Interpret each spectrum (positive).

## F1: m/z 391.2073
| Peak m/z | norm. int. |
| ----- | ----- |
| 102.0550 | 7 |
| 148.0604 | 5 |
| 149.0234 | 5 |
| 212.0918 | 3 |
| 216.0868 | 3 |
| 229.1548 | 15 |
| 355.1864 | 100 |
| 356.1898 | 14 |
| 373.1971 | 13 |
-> C17H31N2O8+; most likely C17H30N2O8 as [M+H]+. No structure assigned. Class: Carboxylic acids and derivatives. Eluted at 38 s.
Structure candidates for C17H30N2O8 [M+H]+, most likely first: CC(C)CC(NC(=O)C1CCCN1CC(=O)C(O)C(O)C(O)CO)C(=O)O (in silico) (11%); CCC(C)C(NC(=O)C1CCCN1CC(=O)C(O)C(O)C(O)CO)C(=O)O (in silico) (3%); not listed (86%)
Fragment ions: 102.0550 C4H8NO2+; 148.0604 C5H10NO4+; 149.0234 C8H5O3+; 229.1548 C11H21N2O3+; 355.1864 C17H27N2O6+ (2 H2O lost); 373.1971 C17H29N2O7+ (H2O lost)

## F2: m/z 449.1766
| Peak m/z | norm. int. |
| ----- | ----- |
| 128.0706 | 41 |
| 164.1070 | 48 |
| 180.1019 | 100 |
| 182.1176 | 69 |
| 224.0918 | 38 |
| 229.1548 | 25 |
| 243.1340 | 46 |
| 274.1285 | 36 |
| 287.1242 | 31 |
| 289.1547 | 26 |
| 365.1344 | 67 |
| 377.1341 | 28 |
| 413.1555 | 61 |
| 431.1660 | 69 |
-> C18H29N2O11+; most likely C18H28N2O11 as [M+H]+. No structure assigned. Eluted at 38 s.
Fragment ions: 128.0706 C6H10NO2+; 164.1070 C10H14NO+; 180.1019 C10H14NO2+; 182.1176 C10H16NO2+; 224.0918 C11H14NO4+; 229.1548 C11H21N2O3+; 243.1340 C11H19N2O4+; 274.1285 C12H20NO6+; 287.1242 C12H19N2O6+; 289.1547 C16H21N2O3+; 365.1344 C17H21N2O7+ (CH8O4 lost); 377.1341 C18H21N2O7+ (H8O4 lost); 413.1555 C18H25N2O9+ (2 H2O lost); 431.1660 C18H27N2O10+ (H2O lost)

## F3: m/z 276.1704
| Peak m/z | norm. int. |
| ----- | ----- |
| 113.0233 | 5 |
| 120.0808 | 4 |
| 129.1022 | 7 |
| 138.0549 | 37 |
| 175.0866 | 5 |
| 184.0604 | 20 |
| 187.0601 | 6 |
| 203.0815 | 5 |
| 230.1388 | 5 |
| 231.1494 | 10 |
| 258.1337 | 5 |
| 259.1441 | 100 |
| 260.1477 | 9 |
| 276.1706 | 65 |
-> Ion formula C15H22N3O2+; adduct and structure open. Class: Carboxylic acids and derivatives. Eluted at 38 s.
Structure candidates for C15H21N3O2 [M+H]+, most likely first: 3-(4-aminobutyl)-6-benzylpiperazine-2,5-dione, NCCCCC1NC(=O)C(Cc2ccccc2)NC1=O (39%); not listed (61%)
Fragment ions: 120.0808 C8H10N+; 129.1022 C6H13N2O+; 138.0549 C7H8NO2+; 175.0866 C10H11N2O+; 203.0815 C11H11N2O2+ (C4H11N lost); 231.1494 C14H19N2O+ (CH3NO lost); 259.1441 C15H19N2O2+ (NH3 lost); 276.1706 precursor

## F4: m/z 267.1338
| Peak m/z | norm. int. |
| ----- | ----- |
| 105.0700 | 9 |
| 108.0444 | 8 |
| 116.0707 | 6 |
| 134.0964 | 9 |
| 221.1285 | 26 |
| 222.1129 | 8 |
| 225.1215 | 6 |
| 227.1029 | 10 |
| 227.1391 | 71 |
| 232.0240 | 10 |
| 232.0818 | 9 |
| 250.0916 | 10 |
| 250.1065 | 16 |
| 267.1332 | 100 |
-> Ion formula C13H19N2O4+; adduct and structure open. Eluted at 40 s.
Fragment ions: 105.0700 C8H9+; 108.0444 C6H6NO+; 116.0707 C5H10NO2+; 134.0964 C9H12N+; 221.1285 C12H17N2O2+ (CH2O2 lost); 222.1129 C12H16NO3+ (CH3NO lost); 227.1029 C10H15N2O4+ (C3H4 lost); 267.1332 precursor

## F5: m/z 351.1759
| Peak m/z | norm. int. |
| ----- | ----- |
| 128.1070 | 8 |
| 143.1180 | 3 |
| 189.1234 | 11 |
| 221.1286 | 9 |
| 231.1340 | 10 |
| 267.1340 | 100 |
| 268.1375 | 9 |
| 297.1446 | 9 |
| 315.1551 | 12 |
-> C14H27N2O8+; most likely C14H26N2O8 as [M+H]+. No structure assigned. Class: Carboxylic acids and derivatives. Eluted at 40 s.
Fragment ions: 128.1070 C7H14NO+; 189.1234 C8H17N2O3+; 221.1286 C12H17N2O2+; 231.1340 C10H19N2O4+; 267.1340 C13H19N2O4+ (CH8O4 lost); 297.1446 C14H21N2O5+ (3 H2O lost); 315.1551 C14H23N2O6+ (2 H2O lost)

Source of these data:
Source: Streptomyces sp. BK438
Acquired on: Q Exactive
Preparation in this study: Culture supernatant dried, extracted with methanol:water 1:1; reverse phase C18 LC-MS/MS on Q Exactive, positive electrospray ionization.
Medium: R2A
Material: culture supernatant
Method: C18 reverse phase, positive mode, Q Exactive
Strain: Streptomyces sp. BK438
Extract: methanol-water (1:1)
Dataset: Populus trees 153 microbial isolates
Accession: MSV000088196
